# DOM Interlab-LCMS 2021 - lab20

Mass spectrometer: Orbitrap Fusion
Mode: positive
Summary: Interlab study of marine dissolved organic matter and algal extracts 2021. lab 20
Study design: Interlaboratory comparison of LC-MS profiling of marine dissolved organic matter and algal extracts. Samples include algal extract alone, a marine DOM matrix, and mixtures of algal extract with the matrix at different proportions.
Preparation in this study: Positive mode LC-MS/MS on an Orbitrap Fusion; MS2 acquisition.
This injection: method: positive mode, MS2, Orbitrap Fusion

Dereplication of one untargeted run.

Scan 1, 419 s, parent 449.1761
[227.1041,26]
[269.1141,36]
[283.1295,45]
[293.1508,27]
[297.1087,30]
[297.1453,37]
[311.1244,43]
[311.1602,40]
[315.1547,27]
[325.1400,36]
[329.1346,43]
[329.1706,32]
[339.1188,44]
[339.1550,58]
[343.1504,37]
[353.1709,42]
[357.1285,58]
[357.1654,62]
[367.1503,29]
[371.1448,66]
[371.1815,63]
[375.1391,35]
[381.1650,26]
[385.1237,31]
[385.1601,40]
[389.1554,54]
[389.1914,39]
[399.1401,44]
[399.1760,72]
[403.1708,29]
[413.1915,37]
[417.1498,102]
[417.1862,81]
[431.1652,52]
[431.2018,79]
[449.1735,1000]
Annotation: Ion formula C23H29O9+; adduct and structure open. (p = 0.94).
Peak assignments: 227.1041 C15H15O2+; 269.1141 C17H17O3+; 283.1295 C18H19O3+; 293.1508 C20H21O2+; 297.1087 C18H17O4+; 297.1453 C19H21O3+; 311.1244 C19H19O4+; 311.1602 C20H23O3+; 315.1547 C19H23O4+; 325.1400 C20H21O4+; 329.1346 C19H21O5+; 329.1706 C20H25O4+; 339.1188 C20H19O5+; 339.1550 C21H23O4+; 343.1504 C20H23O5+; 353.1709 C22H25O4+ (CH4O5 lost); 357.1285 C20H21O6+ (C3H8O3 lost); 357.1654 C21H25O5+ (C2H4O4 lost); 367.1503 C22H23O5+ (CH6O4 lost); 371.1448 C21H23O6+ (C2H6O3 lost); 371.1815 C22H27O5+ (CH2O4 lost); 375.1391 C20H23O7+ (C3H6O2 lost); 385.1237 C21H21O7+ (C2H8O2 lost); 385.1601 C22H25O6+ (CH2O2 + H2O lost); 389.1554 C21H25O7+ (C2H4O2 lost); 399.1401 C22H23O7+ (CH6O2 lost); 403.1708 C22H27O7+ (CH2O2 lost); 417.1498 C22H25O8+ (CH4O lost); 431.1652 C23H27O8+ (H2O lost); 449.1735 precursor

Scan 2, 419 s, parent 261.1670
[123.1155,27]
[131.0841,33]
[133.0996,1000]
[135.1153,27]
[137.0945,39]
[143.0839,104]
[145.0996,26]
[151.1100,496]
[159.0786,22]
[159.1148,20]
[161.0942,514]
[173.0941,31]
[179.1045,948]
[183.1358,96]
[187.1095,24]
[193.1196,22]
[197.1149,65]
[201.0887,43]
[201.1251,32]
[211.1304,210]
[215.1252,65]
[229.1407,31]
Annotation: C13H25O5+; most likely C13H24O5 as [M+H]+. No structure assigned. (p = 0.98).
Peak assignments: 133.0996 C10H13+; 143.0839 C11H11+; 151.1100 C10H15O+; 161.0942 C11H13O+; 179.1045 C11H15O2+ (C2H10O3 lost); 183.1358 C11H19O2+ (C2H6O3 lost); 197.1149 C11H17O3+ (C2H8O2 lost); 211.1304 C12H19O3+ (CH6O2 lost); 215.1252 C11H19O4+ (C2H6O lost)

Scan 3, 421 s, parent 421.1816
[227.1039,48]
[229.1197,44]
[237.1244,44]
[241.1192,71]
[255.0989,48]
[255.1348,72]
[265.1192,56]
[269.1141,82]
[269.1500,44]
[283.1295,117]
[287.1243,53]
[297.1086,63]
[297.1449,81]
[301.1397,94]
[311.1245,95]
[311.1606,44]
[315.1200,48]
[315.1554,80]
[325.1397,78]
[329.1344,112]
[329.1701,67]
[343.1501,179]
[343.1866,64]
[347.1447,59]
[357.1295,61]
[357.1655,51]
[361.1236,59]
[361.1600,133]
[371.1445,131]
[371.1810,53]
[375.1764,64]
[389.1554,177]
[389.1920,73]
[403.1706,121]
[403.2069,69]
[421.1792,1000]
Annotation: Ion formula C22H29O8+; adduct and structure open. (p = 1.00).
Peak assignments: 227.1039 C15H15O2+; 229.1197 C15H17O2+; 237.1244 C17H17O+; 241.1192 C16H17O2+; 255.0989 C16H15O3+; 255.1348 C17H19O2+; 269.1141 C17H17O3+; 269.1500 C18H21O2+; 283.1295 C18H19O3+; 287.1243 C17H19O4+; 297.1449 C19H21O3+; 301.1397 C18H21O4+; 311.1245 C19H19O4+; 311.1606 C20H23O3+; 315.1200 C18H19O5+; 315.1554 C19H23O4+; 325.1397 C20H21O4+ (C2H8O4 lost); 329.1344 C19H21O5+ (C3H8O3 lost); 329.1701 C20H25O4+ (C2H4O4 lost); 343.1501 C20H23O5+ (C2H6O3 lost); 343.1866 C21H27O4+ (CH2O4 lost); 347.1447 C19H23O6+ (C3H6O2 lost); 357.1295 C20H21O6+ (C2H8O2 lost); 357.1655 C21H25O5+ (CH2O2 + H2O lost); 361.1236 C19H21O7+ (C3H8O lost); 361.1600 C20H25O6+ (C2H4O2 lost); 371.1445 C21H23O6+ (CH6O2 lost); 375.1764 C21H27O6+ (CH2O2 lost); 389.1554 C21H25O7+ (CH4O lost); 403.1706 C22H27O7+ (H2O lost); 421.1792 precursor

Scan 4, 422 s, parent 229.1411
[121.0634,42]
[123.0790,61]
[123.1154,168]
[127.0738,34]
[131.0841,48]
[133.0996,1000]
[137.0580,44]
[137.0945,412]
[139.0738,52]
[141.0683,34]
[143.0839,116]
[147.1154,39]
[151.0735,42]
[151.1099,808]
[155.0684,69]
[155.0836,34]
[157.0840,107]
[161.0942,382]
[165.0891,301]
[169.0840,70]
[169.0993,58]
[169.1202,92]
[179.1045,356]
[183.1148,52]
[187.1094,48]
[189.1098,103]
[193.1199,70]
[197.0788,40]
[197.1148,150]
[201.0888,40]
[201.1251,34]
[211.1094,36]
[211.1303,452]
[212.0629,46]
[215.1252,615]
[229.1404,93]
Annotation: Ion formula C12H21O4+; adduct and structure open. (p = 1.00).
Peak assignments: 121.0634 C8H9O+; 123.0790 C8H11O+; 123.1154 C9H15+; 131.0841 C10H11+ (C2H10O4 lost); 133.0996 C10H13+ (C2H8O4 lost); 137.0945 C9H13O+ (C3H8O3 lost); 139.0738 C8H11O2+ (C4H10O2 lost); 143.0839 C11H11+ (CH10O4 lost); 151.0735 C9H11O2+ (C3H10O2 lost); 151.1099 C10H15O+ (C2H6O3 lost); 155.0684 C8H11O3+ (C4H10O lost); 157.0840 C8H13O3+ (C4H8O lost); 161.0942 C11H13O+ (CH8O3 lost); 165.0891 C10H13O2+ (C2H8O2 lost); 169.0840 C9H13O3+ (C3H8O lost); 169.1202 C10H17O2+ (C2H4O2 lost); 179.1045 C11H15O2+ (CH6O2 lost); 189.1098 C9H17O4+ (C3H4 lost); 193.1199 C12H17O2+ (2 H2O lost); 197.1148 C11H17O3+ (CH4O lost); 211.1303 C12H19O3+ (H2O lost); 215.1252 C11H19O4+ (CH2 lost); 229.1404 precursor

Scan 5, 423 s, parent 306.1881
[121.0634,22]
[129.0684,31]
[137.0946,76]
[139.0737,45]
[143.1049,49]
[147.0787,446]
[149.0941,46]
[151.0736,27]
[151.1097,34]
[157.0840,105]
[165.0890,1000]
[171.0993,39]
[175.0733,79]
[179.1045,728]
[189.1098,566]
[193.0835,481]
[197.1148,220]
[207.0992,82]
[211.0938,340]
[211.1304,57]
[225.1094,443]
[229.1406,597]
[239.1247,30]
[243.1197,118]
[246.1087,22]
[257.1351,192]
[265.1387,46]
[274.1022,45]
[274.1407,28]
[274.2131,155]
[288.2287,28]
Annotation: C14H28NO6+; most likely C14H24O6 as [M+NH4]+. No structure assigned. (p = 0.99).
Chance of each structure for C14H24O6 [M+NH4]+: trimethyl octane-1,1,8-tricarboxylate, COC(=O)CCCCCCCC(C(=O)OC)C(=O)OC: 5%; COC(=O)CCCCCCC(=O)CC(OC)C(=O)OC (in silico): 5%; trimethyl octane-1,2,8-tricarboxylate, COC(=O)CCCCCCC(CC(=O)OC)C(=O)OC: 3%; none of these: 87%
Peak assignments: 137.0946 C9H13O+; 139.0737 C8H11O2+; 143.1049 C8H15O2+; 147.0787 C10H11O+; 149.0941 C10H13O+; 157.0840 C8H13O3+; 165.0890 C10H13O2+; 175.0733 C11H11O2+; 179.1045 C11H15O2+; 189.1098 C9H17O4+; 193.0835 C11H13O3+; 197.1148 C11H17O3+; 207.0992 C12H15O3+ (C2H13NO3 lost); 211.0938 C11H15O4+ (C3H13NO2 lost); 211.1304 C12H19O3+ (C2H9NO3 lost); 225.1094 C12H17O4+ (C2H11NO2 lost); 229.1406 C12H21O4+ (C2H7NO2 lost); 243.1197 C12H19O5+ (C2H9NO lost); 257.1351 C13H21O5+ (CH7NO lost)

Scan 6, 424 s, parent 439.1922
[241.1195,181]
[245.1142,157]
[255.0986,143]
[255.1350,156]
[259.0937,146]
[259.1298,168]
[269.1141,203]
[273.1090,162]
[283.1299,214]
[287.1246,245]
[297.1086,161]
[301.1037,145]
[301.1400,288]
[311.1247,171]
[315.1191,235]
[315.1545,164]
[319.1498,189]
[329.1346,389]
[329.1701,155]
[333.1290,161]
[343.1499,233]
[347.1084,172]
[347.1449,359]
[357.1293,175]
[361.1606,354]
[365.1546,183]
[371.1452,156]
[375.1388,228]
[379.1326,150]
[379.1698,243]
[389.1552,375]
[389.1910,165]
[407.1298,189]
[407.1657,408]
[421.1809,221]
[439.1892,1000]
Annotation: C22H31O9+; most likely C22H30O9 as [M+H]+. No structure assigned. (p = 0.85).
Peak assignments: 241.1195 C16H17O2+; 245.1142 C15H17O3+; 255.1350 C17H19O2+; 259.0937 C15H15O4+; 259.1298 C16H19O3+; 273.1090 C16H17O4+; 287.1246 C17H19O4+; 301.1400 C18H21O4+; 311.1247 C19H19O4+; 315.1545 C19H23O4+; 319.1498 C18H23O5+; 329.1346 C19H21O5+; 329.1701 C20H25O4+; 333.1290 C18H21O6+; 343.1499 C20H23O5+ (C2H8O4 lost); 347.1449 C19H23O6+ (C3H8O3 lost); 357.1293 C20H21O6+ (C2H10O3 lost); 361.1606 C20H25O6+ (C2H6O3 lost); 365.1546 C19H25O7+ (C3H6O2 lost); 371.1452 C21H23O6+ (CH8O3 lost); 375.1388 C20H23O7+ (C2H8O2 lost); 379.1698 C20H27O7+ (C2H4O2 lost); 389.1552 C21H25O7+ (CH6O2 lost); 407.1657 C21H27O8+ (CH4O lost); 421.1809 C22H29O8+ (H2O lost); 439.1892 precursor

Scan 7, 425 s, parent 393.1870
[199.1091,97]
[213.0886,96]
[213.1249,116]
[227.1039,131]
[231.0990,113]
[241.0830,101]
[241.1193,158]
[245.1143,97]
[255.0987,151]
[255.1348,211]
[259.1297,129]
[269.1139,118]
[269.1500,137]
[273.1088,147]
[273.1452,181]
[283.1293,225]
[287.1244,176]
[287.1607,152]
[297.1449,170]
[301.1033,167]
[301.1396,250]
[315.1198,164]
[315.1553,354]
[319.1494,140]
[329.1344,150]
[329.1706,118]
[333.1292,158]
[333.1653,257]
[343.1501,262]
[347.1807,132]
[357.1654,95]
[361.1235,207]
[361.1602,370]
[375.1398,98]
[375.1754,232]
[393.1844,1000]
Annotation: Ion formula C21H29O7+; adduct and structure open. (p = 1.00).
Peak assignments: 199.1091 C14H15O+; 213.0886 C14H13O2+; 213.1249 C15H17O+; 227.1039 C15H15O2+; 231.0990 C14H15O3+; 241.1193 C16H17O2+; 245.1143 C15H17O3+; 255.1348 C17H19O2+; 259.1297 C16H19O3+; 269.1500 C18H21O2+; 273.1088 C16H17O4+; 273.1452 C17H21O3+; 283.1293 C18H19O3+; 287.1244 C17H19O4+; 287.1607 C18H23O3+; 297.1449 C19H21O3+ (C2H8O4 lost); 301.1396 C18H21O4+ (C3H8O3 lost); 315.1198 C18H19O5+ (C3H10O2 lost); 315.1553 C19H23O4+ (C2H6O3 lost); 319.1494 C18H23O5+ (C3H6O2 lost); 329.1344 C19H21O5+ (C2H8O2 lost); 329.1706 C20H25O4+ (CH2O2 + H2O lost); 333.1292 C18H21O6+ (C3H8O lost); 333.1653 C19H25O5+ (C2H4O2 lost); 343.1501 C20H23O5+ (CH6O2 lost); 347.1807 C20H27O5+ (CH2O2 lost); 357.1654 C21H25O5+ (2 H2O lost); 361.1602 C20H25O6+ (CH4O lost); 375.1754 C21H27O6+ (H2O lost); 393.1844 precursor

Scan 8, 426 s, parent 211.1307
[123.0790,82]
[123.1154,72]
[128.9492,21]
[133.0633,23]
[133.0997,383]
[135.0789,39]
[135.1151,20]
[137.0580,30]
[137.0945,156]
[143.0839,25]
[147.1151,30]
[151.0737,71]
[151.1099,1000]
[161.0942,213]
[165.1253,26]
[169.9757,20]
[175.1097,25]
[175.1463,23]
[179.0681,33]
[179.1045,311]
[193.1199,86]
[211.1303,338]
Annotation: Ion formula C12H19O3+; adduct and structure open. (p = 1.00).
Peak assignments: 123.0790 C8H11O+ (C4H8O2 lost); 123.1154 C9H15+ (C3H4O3 lost); 133.0997 C10H13+ (C2H6O3 lost); 137.0945 C9H13O+ (C3H6O2 lost); 151.0737 C9H11O2+ (C3H8O lost); 151.1099 C10H15O+ (C2H4O2 lost); 161.0942 C11H13O+ (CH6O2 lost); 179.1045 C11H15O2+ (CH4O lost); 193.1199 C12H17O2+ (H2O lost); 211.1303 precursor

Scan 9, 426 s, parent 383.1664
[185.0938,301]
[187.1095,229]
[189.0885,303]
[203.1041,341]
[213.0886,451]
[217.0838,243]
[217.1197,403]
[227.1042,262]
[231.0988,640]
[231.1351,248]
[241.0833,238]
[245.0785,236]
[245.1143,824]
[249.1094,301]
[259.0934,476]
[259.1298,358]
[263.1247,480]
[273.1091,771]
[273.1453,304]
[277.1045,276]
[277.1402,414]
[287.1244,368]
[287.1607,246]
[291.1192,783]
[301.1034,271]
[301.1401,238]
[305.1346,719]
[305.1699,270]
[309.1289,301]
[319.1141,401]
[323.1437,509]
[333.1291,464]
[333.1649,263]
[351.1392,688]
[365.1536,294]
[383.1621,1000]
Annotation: Unknown.

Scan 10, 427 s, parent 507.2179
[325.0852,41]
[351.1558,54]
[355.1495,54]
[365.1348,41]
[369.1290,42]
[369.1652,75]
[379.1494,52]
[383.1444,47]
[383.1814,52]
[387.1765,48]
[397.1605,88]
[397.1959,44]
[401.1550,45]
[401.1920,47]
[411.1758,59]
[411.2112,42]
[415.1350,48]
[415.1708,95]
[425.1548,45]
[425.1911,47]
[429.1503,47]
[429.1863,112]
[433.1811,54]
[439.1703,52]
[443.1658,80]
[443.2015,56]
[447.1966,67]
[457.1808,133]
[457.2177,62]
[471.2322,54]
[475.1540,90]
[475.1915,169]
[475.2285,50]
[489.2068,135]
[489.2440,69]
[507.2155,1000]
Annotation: Tentative composition C26H35O10+. (p = 0.72).
Peak assignments: 355.1495 C21H23O5+; 369.1652 C22H25O5+; 379.1494 C23H23O5+; 383.1814 C23H27O5+; 387.1765 C22H27O6+; 397.1605 C23H25O6+; 397.1959 C24H29O5+; 401.1550 C22H25O7+; 401.1920 C23H29O6+; 411.1758 C24H27O6+ (C2H8O4 lost); 411.2112 C25H31O5+ (CH4O5 lost); 415.1708 C23H27O7+ (C3H8O3 lost); 425.1548 C24H25O7+ (C2H10O3 lost); 425.1911 C25H29O6+ (CH6O4 lost); 429.1503 C23H25O8+ (C3H10O2 lost); 429.1863 C24H29O7+ (C2H6O3 lost); 433.1811 C23H29O8+ (C3H6O2 lost); 439.1703 C25H27O7+ (CH8O3 lost); 443.1658 C24H27O8+ (C2H8O2 lost); 443.2015 C25H31O7+ (CH2O2 + H2O lost); 447.1966 C24H31O8+ (C2H4O2 lost); 457.1808 C25H29O8+ (CH6O2 lost); 475.1915 C25H31O9+ (CH4O lost); 489.2068 C26H33O9+ (H2O lost); 507.2155 precursor

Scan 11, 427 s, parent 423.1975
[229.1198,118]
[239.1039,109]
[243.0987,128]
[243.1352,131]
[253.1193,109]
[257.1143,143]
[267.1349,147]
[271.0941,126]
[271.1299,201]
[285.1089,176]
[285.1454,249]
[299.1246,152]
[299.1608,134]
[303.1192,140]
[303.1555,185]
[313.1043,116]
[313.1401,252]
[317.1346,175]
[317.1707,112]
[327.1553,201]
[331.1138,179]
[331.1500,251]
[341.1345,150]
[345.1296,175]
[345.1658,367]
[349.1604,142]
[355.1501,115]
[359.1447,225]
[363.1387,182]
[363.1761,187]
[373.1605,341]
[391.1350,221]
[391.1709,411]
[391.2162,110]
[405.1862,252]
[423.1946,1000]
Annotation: Ion formula C22H31O8+; adduct and structure open. (p = 0.94).
Peak assignments: 229.1198 C15H17O2+; 243.0987 C15H15O3+; 243.1352 C16H19O2+; 257.1143 C16H17O3+; 271.1299 C17H19O3+; 285.1454 C18H21O3+; 299.1608 C19H23O3+; 303.1192 C17H19O5+; 303.1555 C18H23O4+; 313.1401 C19H21O4+; 317.1346 C18H21O5+; 317.1707 C19H25O4+; 327.1553 C20H23O4+ (C2H8O4 lost); 331.1500 C19H23O5+ (C3H8O3 lost); 341.1345 C20H21O5+ (C2H10O3 lost); 345.1296 C19H21O6+ (C3H10O2 lost); 345.1658 C20H25O5+ (C2H6O3 lost); 349.1604 C19H25O6+ (C3H6O2 lost); 355.1501 C21H23O5+ (CH8O3 lost); 359.1447 C20H23O6+ (C2H8O2 lost); 363.1387 C19H23O7+ (C3H8O lost); 363.1761 C20H27O6+ (C2H4O2 lost); 373.1605 C21H25O6+ (CH6O2 lost); 391.1709 C21H27O7+ (CH4O lost); 405.1862 C22H29O7+ (H2O lost); 423.1946 precursor

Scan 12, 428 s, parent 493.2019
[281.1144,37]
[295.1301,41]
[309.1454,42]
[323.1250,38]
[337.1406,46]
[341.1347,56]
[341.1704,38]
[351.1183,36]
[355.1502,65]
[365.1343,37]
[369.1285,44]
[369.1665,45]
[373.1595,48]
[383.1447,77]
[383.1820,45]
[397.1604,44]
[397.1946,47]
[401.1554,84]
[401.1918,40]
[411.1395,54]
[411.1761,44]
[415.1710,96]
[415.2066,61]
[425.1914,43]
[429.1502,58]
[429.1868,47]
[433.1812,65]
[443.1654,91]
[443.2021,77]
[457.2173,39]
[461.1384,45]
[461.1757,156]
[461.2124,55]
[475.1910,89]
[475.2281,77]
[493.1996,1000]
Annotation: Tentative composition C25H33O10+. (p = 0.78).
Peak assignments: 281.1144 C18H17O3+; 295.1301 C19H19O3+; 309.1454 C20H21O3+; 341.1347 C20H21O5+; 341.1704 C21H25O4+; 355.1502 C21H23O5+; 365.1343 C22H21O5+; 369.1665 C22H25O5+; 373.1595 C21H25O6+; 383.1447 C22H23O6+; 397.1604 C23H25O6+ (C2H8O4 lost); 401.1554 C22H25O7+ (C3H8O3 lost); 401.1918 C23H29O6+ (C2H4O4 lost); 411.1395 C23H23O7+ (C2H10O3 lost); 411.1761 C24H27O6+ (CH6O4 lost); 415.1710 C23H27O7+ (C2H6O3 lost); 415.2066 C24H31O6+ (CH2O4 lost); 429.1502 C23H25O8+ (C2H8O2 lost); 429.1868 C24H29O7+ (CH2O2 + H2O lost); 433.1812 C23H29O8+ (C2H4O2 lost); 443.1654 C24H27O8+ (CH6O2 lost); 461.1757 C24H29O9+ (CH4O lost); 475.1910 C25H31O9+ (H2O lost); 493.1996 precursor
